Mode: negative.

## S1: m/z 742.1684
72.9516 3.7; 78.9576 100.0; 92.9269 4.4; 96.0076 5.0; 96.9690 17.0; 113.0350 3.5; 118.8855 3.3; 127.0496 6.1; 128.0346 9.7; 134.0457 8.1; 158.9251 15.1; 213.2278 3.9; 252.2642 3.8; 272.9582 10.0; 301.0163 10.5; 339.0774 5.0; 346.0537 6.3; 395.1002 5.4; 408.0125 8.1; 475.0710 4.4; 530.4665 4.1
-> Ion C24H38N7O14P2S-, likely [M-H]- of C24H39N7O14P2S; structure open. Likely class: Fatty Acyls.
Assigned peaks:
- m/z 128.0346 C5H6NO3-
- m/z 127.0496 C5H7N2O2-
- m/z 96.9690 H2O4P-
- m/z 96.0076 C4H2NO2-
- m/z 78.9576 O3P-
Possible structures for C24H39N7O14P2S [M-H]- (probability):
- CCC(=O)SCCNC(=O)CCNC(=O)C(O)C(C)(C)COP(=O)(O)OP(=O)(O)OCC1OC(n2cnc3c(N)ncnc32)C(O)C1O (in silico), p=0.19
- other, p=0.81

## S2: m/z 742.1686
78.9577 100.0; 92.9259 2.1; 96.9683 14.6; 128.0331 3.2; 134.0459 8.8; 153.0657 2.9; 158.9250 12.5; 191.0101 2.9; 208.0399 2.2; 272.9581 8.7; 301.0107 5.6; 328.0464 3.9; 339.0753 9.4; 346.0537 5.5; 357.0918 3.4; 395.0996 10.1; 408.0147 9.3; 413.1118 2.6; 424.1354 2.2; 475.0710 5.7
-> Ion C24H38N7O14P2S-, likely [M-H]- of C24H39N7O14P2S; structure open. Likely class: Fatty Acyls.
Assigned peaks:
- m/z 96.9683 H2O4P-
- m/z 78.9577 O3P-
Possible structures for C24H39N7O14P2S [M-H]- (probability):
- CCC(=O)SCCNC(=O)CCNC(=O)C(O)C(C)(C)COP(=O)(O)OP(=O)(O)OCC1OC(n2cnc3c(N)ncnc32)C(O)C1O (in silico), p=0.19
- other, p=0.81

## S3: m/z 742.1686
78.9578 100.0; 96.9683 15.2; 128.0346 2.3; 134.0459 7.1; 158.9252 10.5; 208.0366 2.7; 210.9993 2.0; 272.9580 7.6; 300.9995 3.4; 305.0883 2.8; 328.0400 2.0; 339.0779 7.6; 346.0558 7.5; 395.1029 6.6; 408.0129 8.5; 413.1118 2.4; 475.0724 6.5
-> Ion C24H38N7O14P2S-, likely [M-H]- of C24H39N7O14P2S; structure open. Likely class: Fatty Acyls.
Assigned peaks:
- m/z 96.9683 H2O4P-
- m/z 78.9578 O3P-
Possible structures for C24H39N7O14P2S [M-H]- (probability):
- CCC(=O)SCCNC(=O)CCNC(=O)C(O)C(C)(C)COP(=O)(O)OP(=O)(O)OCC1OC(n2cnc3c(N)ncnc32)C(O)C1O (in silico), p=0.19
- other, p=0.81

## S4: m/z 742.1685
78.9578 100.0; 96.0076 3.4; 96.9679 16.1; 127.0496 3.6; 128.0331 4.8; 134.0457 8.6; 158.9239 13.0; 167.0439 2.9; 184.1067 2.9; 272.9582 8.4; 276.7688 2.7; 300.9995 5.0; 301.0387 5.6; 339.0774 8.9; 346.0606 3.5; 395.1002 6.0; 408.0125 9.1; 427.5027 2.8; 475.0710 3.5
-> Ion C24H38N7O14P2S-, likely [M-H]- of C24H39N7O14P2S; structure open. Likely class: Fatty Acyls.
Assigned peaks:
- m/z 96.9679 H2O4P-
- m/z 78.9578 O3P-
Possible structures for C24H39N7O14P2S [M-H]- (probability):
- CCC(=O)SCCNC(=O)CCNC(=O)C(O)C(C)(C)COP(=O)(O)OP(=O)(O)OCC1OC(n2cnc3c(N)ncnc32)C(O)C1O (in silico), p=0.19
- other, p=0.81

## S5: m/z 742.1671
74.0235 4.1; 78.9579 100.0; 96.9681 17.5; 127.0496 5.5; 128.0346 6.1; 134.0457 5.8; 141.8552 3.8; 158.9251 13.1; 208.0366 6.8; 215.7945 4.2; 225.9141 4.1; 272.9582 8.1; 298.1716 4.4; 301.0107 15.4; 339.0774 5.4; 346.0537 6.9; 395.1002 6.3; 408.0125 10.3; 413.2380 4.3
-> Ion C24H38N7O14P2S-, likely [M-H]- of C24H39N7O14P2S; structure open. Likely class: Fatty Acyls.
Assigned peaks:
- m/z 128.0346 C5H6NO3-
- m/z 127.0496 C5H7N2O2-
- m/z 96.9681 H2O4P-
- m/z 78.9579 O3P-
- m/z 74.0235 C2H4NO2-
Possible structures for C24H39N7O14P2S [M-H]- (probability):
- CCC(=O)SCCNC(=O)CCNC(=O)C(O)C(C)(C)COP(=O)(O)OP(=O)(O)OCC1OC(n2cnc3c(N)ncnc32)C(O)C1O (in silico), p=0.19
- other, p=0.81

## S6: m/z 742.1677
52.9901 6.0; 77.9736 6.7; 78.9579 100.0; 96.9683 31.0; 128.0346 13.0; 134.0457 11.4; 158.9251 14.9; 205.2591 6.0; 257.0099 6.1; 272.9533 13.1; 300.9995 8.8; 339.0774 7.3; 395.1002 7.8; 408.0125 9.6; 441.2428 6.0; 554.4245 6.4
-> Ion C24H38N7O14P2S-, likely [M-H]- of C24H39N7O14P2S; structure open. Likely class: Fatty Acyls.
Assigned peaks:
- m/z 128.0346 C5H6NO3-
- m/z 96.9683 H2O4P-
- m/z 78.9579 O3P-
Possible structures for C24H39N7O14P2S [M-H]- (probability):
- CCC(=O)SCCNC(=O)CCNC(=O)C(O)C(C)(C)COP(=O)(O)OP(=O)(O)OCC1OC(n2cnc3c(N)ncnc32)C(O)C1O (in silico), p=0.19
- other, p=0.81

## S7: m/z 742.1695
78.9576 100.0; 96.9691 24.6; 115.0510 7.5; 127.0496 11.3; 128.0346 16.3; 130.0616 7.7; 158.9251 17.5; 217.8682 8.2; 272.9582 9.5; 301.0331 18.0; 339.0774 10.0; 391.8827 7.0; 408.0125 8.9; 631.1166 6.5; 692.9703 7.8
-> Ion C24H38N7O14P2S-, likely [M-H]- of C24H39N7O14P2S; structure open. Likely class: Fatty Acyls.
Assigned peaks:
- m/z 130.0616 C4H8N3O2-
- m/z 128.0346 C5H6NO3-
- m/z 127.0496 C5H7N2O2-
- m/z 115.0510 C4H7N2O2-
- m/z 96.9691 H2O4P-
- m/z 78.9576 O3P-
Possible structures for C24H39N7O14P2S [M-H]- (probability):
- CCC(=O)SCCNC(=O)CCNC(=O)C(O)C(C)(C)COP(=O)(O)OP(=O)(O)OCC1OC(n2cnc3c(N)ncnc32)C(O)C1O (in silico), p=0.19
- other, p=0.81

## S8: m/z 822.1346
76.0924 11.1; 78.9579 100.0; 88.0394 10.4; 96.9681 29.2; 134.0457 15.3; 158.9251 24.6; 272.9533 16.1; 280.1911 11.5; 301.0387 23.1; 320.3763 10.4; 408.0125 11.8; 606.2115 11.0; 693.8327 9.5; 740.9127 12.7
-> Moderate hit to Propionyl-CoA, O(CC1OC(n2cnc3c(N)ncnc32)C(O)C1OP(=O)(O)O)P(=O)(O)OP(=O)(O)OCC(C)(C)C(O)C(=O)NCCC(=O)NCCSC(=O)CC; C24H40N7O17P3S as [M-H]-. The formula is firmer than the structure. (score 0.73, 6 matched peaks).
Assigned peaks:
- m/z 96.9681 H2O4P-
- m/z 78.9579 O3P-

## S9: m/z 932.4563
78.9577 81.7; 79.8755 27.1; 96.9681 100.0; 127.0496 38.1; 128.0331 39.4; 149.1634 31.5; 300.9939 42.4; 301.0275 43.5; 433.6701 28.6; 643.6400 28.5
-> Unassigned.

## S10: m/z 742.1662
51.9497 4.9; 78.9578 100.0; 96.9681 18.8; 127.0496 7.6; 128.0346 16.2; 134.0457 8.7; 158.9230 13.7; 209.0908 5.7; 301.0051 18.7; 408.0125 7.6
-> Ion C24H38N7O14P2S-, likely [M-H]- of C24H39N7O14P2S; structure open.
Assigned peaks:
- m/z 128.0346 C5H6NO3-
- m/z 127.0496 C5H7N2O2-
- m/z 96.9681 H2O4P-
- m/z 78.9578 O3P-
Possible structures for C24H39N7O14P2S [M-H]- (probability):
- CCC(=O)SCCNC(=O)CCNC(=O)C(O)C(C)(C)COP(=O)(O)OP(=O)(O)OCC1OC(n2cnc3c(N)ncnc32)C(O)C1O (in silico), p=0.19
- other, p=0.81

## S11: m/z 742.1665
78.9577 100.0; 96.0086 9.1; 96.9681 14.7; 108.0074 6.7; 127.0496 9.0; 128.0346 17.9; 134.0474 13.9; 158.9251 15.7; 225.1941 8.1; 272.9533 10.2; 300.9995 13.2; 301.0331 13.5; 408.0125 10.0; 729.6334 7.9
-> Ion C24H38N7O14P2S-, likely [M-H]- of C24H39N7O14P2S; structure open. Likely class: Fatty Acyls.
Assigned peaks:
- m/z 128.0346 C5H6NO3-
- m/z 127.0496 C5H7N2O2-
- m/z 96.9681 H2O4P-
- m/z 96.0086 C4H2NO2-
- m/z 78.9577 O3P-
Possible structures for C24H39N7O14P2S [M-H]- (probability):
- CCC(=O)SCCNC(=O)CCNC(=O)C(O)C(C)(C)COP(=O)(O)OP(=O)(O)OCC1OC(n2cnc3c(N)ncnc32)C(O)C1O (in silico), p=0.19
- other, p=0.81

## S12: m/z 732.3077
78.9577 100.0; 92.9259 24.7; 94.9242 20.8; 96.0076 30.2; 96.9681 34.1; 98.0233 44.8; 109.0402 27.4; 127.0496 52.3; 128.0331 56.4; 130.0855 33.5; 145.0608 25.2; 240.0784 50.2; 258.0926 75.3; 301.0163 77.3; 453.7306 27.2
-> Level 4: C37H45FN7O6P | [M-H]-.
Assigned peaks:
- m/z 145.0608 C5H9N2O3-
- m/z 127.0496 C5H7N2O2-
- m/z 98.0233 C4H4NO2-
- m/z 96.9681 H2O4P-
- m/z 96.0076 C4H2NO2-
- m/z 78.9577 O3P-

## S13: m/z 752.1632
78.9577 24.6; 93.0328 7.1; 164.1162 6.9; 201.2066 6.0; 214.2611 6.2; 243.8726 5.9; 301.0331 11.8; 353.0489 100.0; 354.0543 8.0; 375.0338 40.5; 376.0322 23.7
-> Unassigned.

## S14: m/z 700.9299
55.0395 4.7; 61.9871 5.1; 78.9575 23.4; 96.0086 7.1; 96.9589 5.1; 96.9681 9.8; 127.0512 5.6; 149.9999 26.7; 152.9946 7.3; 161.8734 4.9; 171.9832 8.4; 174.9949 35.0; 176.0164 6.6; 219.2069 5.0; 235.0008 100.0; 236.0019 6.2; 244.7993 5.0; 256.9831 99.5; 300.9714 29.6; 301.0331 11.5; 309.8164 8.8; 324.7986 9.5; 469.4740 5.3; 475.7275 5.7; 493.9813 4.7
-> Unassigned.

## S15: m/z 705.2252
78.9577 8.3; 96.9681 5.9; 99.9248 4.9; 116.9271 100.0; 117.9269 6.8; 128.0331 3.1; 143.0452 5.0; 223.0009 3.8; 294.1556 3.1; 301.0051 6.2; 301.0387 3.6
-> No confident match or formula.

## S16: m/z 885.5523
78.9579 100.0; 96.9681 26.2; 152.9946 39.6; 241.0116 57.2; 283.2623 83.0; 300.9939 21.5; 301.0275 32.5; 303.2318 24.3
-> [M-H]- of PI 18:0_20:4, C47H83O13P (rule-based lipid annotation).
Assigned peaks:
- m/z 303.2318 C20H31O2-
- m/z 300.9939 C7H10O11P-
- m/z 283.2623 C18H35O2-
- m/z 96.9681 H2O4P-
- m/z 78.9579 O3P-

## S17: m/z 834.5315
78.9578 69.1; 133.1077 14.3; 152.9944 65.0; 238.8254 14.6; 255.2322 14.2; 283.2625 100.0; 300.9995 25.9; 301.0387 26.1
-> Ion C46H77NO10P-, likely [M-H]- of C46H78NO10P; structure open. Likely class: Glycerophospholipids.
Assigned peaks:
- m/z 283.2625 C18H35O2-
- m/z 255.2322 C16H31O2-
- m/z 78.9578 O3P-

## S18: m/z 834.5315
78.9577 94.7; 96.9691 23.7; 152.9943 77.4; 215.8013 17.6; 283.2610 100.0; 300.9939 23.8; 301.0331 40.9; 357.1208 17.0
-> Ion C46H77NO10P-, likely [M-H]- of C46H78NO10P; structure open. Likely class: Glycerophospholipids.
Assigned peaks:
- m/z 357.1208 C19H19NO6-•
- m/z 301.0331 C15H9O7-
- m/z 283.2610 C18H35O2-
- m/z 96.9691 H2O4P-
- m/z 78.9577 O3P-

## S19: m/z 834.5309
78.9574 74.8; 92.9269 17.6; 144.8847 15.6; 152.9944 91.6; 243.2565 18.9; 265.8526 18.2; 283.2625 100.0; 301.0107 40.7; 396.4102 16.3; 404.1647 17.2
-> Ion C46H77NO10P-, likely [M-H]- of C46H78NO10P; structure open. Likely class: Glycerophospholipids.
Assigned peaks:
- m/z 404.1647 C14H31NO10P-
- m/z 283.2625 C18H35O2-

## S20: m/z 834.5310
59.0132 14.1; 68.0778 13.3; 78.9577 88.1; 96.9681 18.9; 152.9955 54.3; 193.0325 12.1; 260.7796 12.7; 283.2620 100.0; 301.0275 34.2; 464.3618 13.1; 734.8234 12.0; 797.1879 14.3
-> Ion C46H77NO10P-, likely [M-H]- of C46H78NO10P; structure open. Likely class: Glycerophospholipids.
Assigned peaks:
- m/z 283.2620 C18H35O2-
- m/z 96.9681 H2O4P-
- m/z 78.9577 O3P-
- m/z 59.0132 C2H3O2-

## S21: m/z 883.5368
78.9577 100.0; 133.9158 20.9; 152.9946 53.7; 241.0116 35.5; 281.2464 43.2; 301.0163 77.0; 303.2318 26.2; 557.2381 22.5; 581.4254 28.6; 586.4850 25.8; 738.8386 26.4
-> [M-H]- of PI 18:1_20:4, C47H81O13P (rule-based lipid annotation).
Assigned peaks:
- m/z 581.4254 C30H61O10-
- m/z 303.2318 C20H31O2-
- m/z 301.0163 C4H14O13P-
- m/z 281.2464 C18H33O2-
- m/z 78.9577 O3P-

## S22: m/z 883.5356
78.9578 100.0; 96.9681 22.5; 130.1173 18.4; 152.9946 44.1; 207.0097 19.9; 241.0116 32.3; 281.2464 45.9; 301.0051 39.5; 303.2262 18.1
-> Ion C47H80O13P-, likely [M-H]- of C47H81O13P; structure open. Likely class: Glycerophospholipids.
Assigned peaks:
- m/z 281.2464 C18H33O2-
- m/z 96.9681 H2O4P-
- m/z 78.9578 O3P-

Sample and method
Source given for the study: Rattus norvegicus
Acquired on: Thermo Q Exactive HF-X Orbitrap
This injection: method: negative ion mode, reversed phase HSS T3; material: Rat H9C2 cell line; chromatography: Reversed phase; ACQUITY UPLC HSS T3 (100 x 2.1mm,1.8um)
Data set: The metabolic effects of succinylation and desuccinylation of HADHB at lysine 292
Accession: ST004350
